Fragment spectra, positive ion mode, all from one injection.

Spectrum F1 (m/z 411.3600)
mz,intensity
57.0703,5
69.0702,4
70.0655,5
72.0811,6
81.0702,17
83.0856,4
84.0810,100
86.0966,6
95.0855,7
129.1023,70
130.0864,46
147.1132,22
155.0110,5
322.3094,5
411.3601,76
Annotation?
Likely formula C24H46N2O3 ([M+H]+, ion C24H47N2O3+). Class: Carboxylic acids and derivatives. (p = 0.98). Eluted at 370 s.
Assigned peaks: 411.3601 C24H47N2O3+ precursor; 147.1132 C6H15N2O2+; 130.0864 C6H12NO2+; 95.0855 C7H11+; 86.0966 C5H12N+; 84.0810 C5H10N+; 83.0856 C6H11+; 81.0702 C6H9+; 72.0811 C4H10N+; 70.0655 C4H8N+; 69.0702 C5H9+; 57.0703 C4H9+

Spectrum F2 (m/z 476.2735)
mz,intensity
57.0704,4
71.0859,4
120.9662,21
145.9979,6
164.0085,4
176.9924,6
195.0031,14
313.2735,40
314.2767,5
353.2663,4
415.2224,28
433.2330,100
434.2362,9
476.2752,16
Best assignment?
LPE 16:0, C21H44NO7P, [M+Na]+ (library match). Compound class: lysophosphatidylethanolamine. Eluted at 372 s.
Assigned peaks: 476.2752 C21H44NNaO7P+ precursor; 433.2330 C19H39NaO7P+ (loss of C2H5N); 415.2224 C19H37NaO6P+ (loss of C2H7NO); 353.2663 C19H38NaO4+; 313.2735 C19H37O3+; 195.0031 C3H9NaO6P+; 176.9924 C3H7NaO5P+; 164.0085 C2H8NNaO4P+; 145.9979 C2H6NNaO3P+; 71.0859 C5H11+; 57.0704 C4H9+

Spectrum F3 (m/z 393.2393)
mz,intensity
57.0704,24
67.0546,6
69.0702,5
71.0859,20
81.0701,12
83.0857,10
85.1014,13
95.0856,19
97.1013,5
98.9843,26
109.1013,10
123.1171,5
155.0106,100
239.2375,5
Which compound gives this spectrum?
Ion formula C19H38O6P+; adduct and structure open. Class: Glycerophospholipids. (p = 1.00). Eluted at 372 s.
Structure candidates for C19H37O6P [M+H]+, most likely first: CPA(16:0/0:0), CCCCCCCCCCCCCCCC(=O)OCC1COP(=O)(O)O1, p=0.30; other, p=0.70
Assigned peaks: 239.2375 C16H31O+; 155.0106 C3H8O5P+; 123.1171 C9H15+; 109.1013 C8H13+; 98.9843 H4O4P+; 97.1013 C7H13+; 95.0856 C7H11+; 85.1014 C6H13+; 83.0857 C6H11+; 81.0701 C6H9+; 71.0859 C5H11+; 69.0702 C5H9+; 67.0546 C5H7+; 57.0704 C4H9+

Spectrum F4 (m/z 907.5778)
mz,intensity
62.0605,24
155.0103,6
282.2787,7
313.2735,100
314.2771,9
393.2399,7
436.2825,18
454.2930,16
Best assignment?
Ion formula C42H89N2O14P2+; adduct and structure open. Class: Glycerophospholipids. (p = 0.99). Eluted at 373 s.
Assigned peaks: 454.2930 C21H45NO7P+; 436.2825 C21H43NO6P+; 313.2735 C19H37O3+; 282.2787 C18H36NO+; 155.0103 C3H8O5P+; 62.0605 C2H8NO+

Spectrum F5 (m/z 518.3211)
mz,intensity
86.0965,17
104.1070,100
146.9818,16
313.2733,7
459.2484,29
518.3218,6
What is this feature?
Lipid LPC 16:0 (C24H50NO7P, [M+Na]+), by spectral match. Branching and the place of the chain on the backbone are not determined. Class: lysophosphatidylcholine. Eluted at 373 s.
Assigned peaks: 518.3218 C24H50NNaO7P+ precursor; 459.2484 C21H41NaO7P+ (loss of C3H9N); 313.2733 C19H37O3+; 146.9818 C2H5NaO4P+; 104.1070 C5H14NO+; 86.0965 C5H12N+

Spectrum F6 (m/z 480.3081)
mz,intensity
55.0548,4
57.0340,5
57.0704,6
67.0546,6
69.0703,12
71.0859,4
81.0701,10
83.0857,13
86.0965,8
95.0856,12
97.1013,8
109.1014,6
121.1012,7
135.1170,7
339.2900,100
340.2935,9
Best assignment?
lysophosphatidylethanolamine; LPE 18:1; C23H46NO7P; [M+H]+. The chain is known only by its carbons and double bonds. Eluted at 377 s.
Assigned peaks: 339.2900 C21H39O3+; 135.1170 C10H15+; 121.1012 C9H13+; 109.1014 C8H13+; 97.1013 C7H13+; 95.0856 C7H11+; 83.0857 C6H11+; 81.0701 C6H9+; 71.0859 C5H11+; 69.0703 C5H9+; 67.0546 C5H7+; 57.0704 C4H9+; 57.0340 C3H5O+; 55.0548 C4H7+

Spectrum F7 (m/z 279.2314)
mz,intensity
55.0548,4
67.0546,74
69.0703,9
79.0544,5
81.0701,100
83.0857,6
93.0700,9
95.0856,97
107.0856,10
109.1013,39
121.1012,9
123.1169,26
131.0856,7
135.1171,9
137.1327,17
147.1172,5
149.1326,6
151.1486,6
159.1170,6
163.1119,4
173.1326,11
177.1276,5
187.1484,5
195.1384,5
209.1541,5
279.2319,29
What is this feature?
Ion formula C18H31O2+; adduct and structure open. Class: Fatty Acyls. (p = 1.00). Eluted at 380 s.
Assigned peaks: 279.2319 C18H31O2+ precursor; 209.1541 C13H21O2+ (loss of C5H10); 195.1384 C12H19O2+ (loss of C6H12); 177.1276 C12H17O+; 163.1119 C11H15O+; 151.1486 C11H19+; 149.1326 C11H17+; 147.1172 C11H15+; 137.1327 C10H17+; 135.1171 C10H15+; 131.0856 C10H11+; 123.1169 C9H15+; 121.1012 C9H13+; 109.1013 C8H13+; 107.0856 C8H11+; 95.0856 C7H11+; 93.0700 C7H9+; 83.0857 C6H11+; 81.0701 C6H9+; 79.0544 C6H7+; 69.0703 C5H9+; 67.0546 C5H7+; 55.0548 C4H7+

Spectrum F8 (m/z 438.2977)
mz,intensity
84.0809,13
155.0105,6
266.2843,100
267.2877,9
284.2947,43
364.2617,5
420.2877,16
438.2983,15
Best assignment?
C21H44NO6P, seen as [M+H]+: LPE O-16:1. The chain is known only by its carbons and double bonds. Belongs to ether lysophosphatidylethanolamine. Eluted at 381 s.
Assigned peaks: 438.2983 C21H45NO6P+ precursor; 420.2877 C21H43NO5P+ (loss of H2O); 364.2617 C18H39NO4P+ (loss of C3H6O2); 284.2947 C18H38NO+; 266.2843 C18H36N+; 155.0105 C3H8O5P+; 84.0809 C5H10N+

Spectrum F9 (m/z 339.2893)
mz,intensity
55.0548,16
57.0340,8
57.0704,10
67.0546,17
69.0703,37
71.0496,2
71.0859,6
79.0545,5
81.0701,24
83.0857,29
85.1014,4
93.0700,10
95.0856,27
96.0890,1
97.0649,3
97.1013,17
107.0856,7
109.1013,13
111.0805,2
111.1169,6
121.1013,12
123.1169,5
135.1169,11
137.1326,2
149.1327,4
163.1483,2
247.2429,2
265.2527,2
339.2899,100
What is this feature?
Ion formula C21H39O3+; adduct and structure open. Class: Glycerolipids. (p = 1.00). Eluted at 381 s.
Assigned peaks: 339.2899 C21H39O3+ precursor; 265.2527 C18H33O+ (loss of C3H6O2); 247.2429 C18H31+ (loss of C3H8O3); 163.1483 C12H19+; 149.1327 C11H17+; 137.1326 C10H17+; 135.1169 C10H15+; 123.1169 C9H15+; 121.1013 C9H13+; 111.1169 C8H15+; 111.0805 C7H11O+; 109.1013 C8H13+; 107.0856 C8H11+; 97.1013 C7H13+; 97.0649 C6H9O+; 95.0856 C7H11+; 93.0700 C7H9+; 85.1014 C6H13+; 83.0857 C6H11+; 81.0701 C6H9+; 79.0545 C6H7+; 71.0859 C5H11+; 71.0496 C4H7O+; 69.0703 C5H9+; 67.0546 C5H7+; 57.0704 C4H9+; 57.0340 C3H5O+; 55.0548 C4H7+

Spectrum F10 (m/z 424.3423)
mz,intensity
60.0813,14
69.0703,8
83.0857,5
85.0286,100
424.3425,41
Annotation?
Ion formula C25H46NO4+; adduct and structure open. Class: Fatty Acyls. (p = 1.00). Eluted at 383 s.
Assigned peaks: 424.3425 C25H46NO4+ precursor; 85.0286 C4H5O2+; 83.0857 C6H11+; 69.0703 C5H9+; 60.0813 C3H10N+

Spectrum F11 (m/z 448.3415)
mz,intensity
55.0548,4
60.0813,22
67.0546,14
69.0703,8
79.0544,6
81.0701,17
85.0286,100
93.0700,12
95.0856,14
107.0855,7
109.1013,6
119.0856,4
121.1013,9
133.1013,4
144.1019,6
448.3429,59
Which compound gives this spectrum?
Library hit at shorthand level: CAR 20:4 | C27H45NO4 | [M+H]+. Belongs to acylcarnitine. Eluted at 384 s.
Assigned peaks: 448.3429 C27H46NO4+ precursor; 144.1019 C7H14NO2+; 133.1013 C10H13+; 121.1013 C9H13+; 119.0856 C9H11+; 109.1013 C8H13+; 107.0855 C8H11+; 95.0856 C7H11+; 93.0700 C7H9+; 85.0286 C4H5O2+; 81.0701 C6H9+; 79.0544 C6H7+; 69.0703 C5H9+; 67.0546 C5H7+; 60.0813 C3H10N+; 55.0548 C4H7+

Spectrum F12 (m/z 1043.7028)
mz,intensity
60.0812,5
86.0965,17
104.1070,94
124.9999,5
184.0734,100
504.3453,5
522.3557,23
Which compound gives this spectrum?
Ion formula C52H105N2O14P2+; adduct and structure open. Class: Glycerophospholipids. (p = 0.99). Eluted at 384 s.
Assigned peaks: 504.3453 C26H51NO6P+; 184.0734 C5H15NO4P+; 124.9999 C2H6O4P+; 104.1070 C5H14NO+; 86.0965 C5H12N+; 60.0812 C3H10N+

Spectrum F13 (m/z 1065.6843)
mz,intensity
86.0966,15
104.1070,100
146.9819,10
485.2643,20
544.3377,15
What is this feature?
Ion formula C52H104N2NaO14P2+; adduct and structure open. Class: Glycerophospholipids. (p = 0.99). Eluted at 384 s.
Assigned peaks: 146.9819 C2H5NaO4P+; 104.1070 C5H14NO+; 86.0966 C5H12N+

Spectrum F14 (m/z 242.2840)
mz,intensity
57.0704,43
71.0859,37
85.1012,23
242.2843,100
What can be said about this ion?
Ion formula C16H36N+; adduct and structure open. Class: Organonitrogen compounds. (p = 1.00). Eluted at 388 s.
Assigned peaks: 242.2843 C16H36N+ precursor; 85.1012 C6H13+; 71.0859 C5H11+; 57.0704 C4H9+

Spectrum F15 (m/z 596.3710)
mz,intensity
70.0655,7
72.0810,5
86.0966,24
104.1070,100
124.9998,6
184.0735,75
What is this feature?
[M+H]+ of LPC 24:6, C32H54NO7P (rule-based lipid annotation). Double-bond position and branching are not determined. Eluted at 389 s.
Assigned peaks: 184.0735 C5H15NO4P+; 124.9998 C2H6O4P+; 104.1070 C5H14NO+; 86.0966 C5H12N+; 72.0810 C4H10N+; 70.0655 C4H8N+

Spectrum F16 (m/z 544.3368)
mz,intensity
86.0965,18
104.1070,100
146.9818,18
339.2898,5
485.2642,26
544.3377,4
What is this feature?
C26H52NO7P, seen as [M+Na]+: LPC 18:1. Compound class: lysophosphatidylcholine. Eluted at 389 s.
Assigned peaks: 544.3377 C26H52NNaO7P+ precursor; 485.2642 C23H43NaO7P+ (loss of C3H9N); 339.2898 C21H39O3+; 146.9818 C2H5NaO4P+; 104.1070 C5H14NO+; 86.0965 C5H12N+

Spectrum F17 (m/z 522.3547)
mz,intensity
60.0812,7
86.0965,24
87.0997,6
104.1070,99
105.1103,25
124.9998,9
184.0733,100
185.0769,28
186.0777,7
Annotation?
LPC 18:1, C26H52NO7P, [M+H]+; lysophosphatidylcholine by its class-specific fragments. Eluted at 390 s.
Assigned peaks: 184.0733 C5H15NO4P+; 124.9998 C2H6O4P+; 104.1070 C5H14NO+; 86.0965 C5H12N+; 60.0812 C3H10N+

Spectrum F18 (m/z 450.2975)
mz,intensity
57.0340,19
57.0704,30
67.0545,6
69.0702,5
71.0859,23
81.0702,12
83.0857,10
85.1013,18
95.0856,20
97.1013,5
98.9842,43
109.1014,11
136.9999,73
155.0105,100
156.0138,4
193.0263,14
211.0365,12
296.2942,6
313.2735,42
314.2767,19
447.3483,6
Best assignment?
Ion formula C22H45NO6P+; adduct and structure open. Another ion of the same compound would help confirm this. (p = 0.91). Eluted at 391 s.
Assigned peaks: 313.2735 C19H37O3+; 296.2942 C19H38NO+; 211.0365 C6H12O6P+; 193.0263 C6H10O5P+; 155.0105 C3H8O5P+; 136.9999 C3H6O4P+; 109.1014 C8H13+; 98.9842 H4O4P+; 97.1013 C7H13+; 95.0856 C7H11+; 85.1013 C6H13+; 83.0857 C6H11+; 81.0702 C6H9+; 71.0859 C5H11+; 69.0702 C5H9+; 67.0545 C5H7+; 57.0704 C4H9+; 57.0340 C3H5O+

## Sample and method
Source: Mus musculus
Mass spectrometer: Q Exactive
Sample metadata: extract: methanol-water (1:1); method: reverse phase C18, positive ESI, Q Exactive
Title: ABX 3D Mouse Plates 1-16
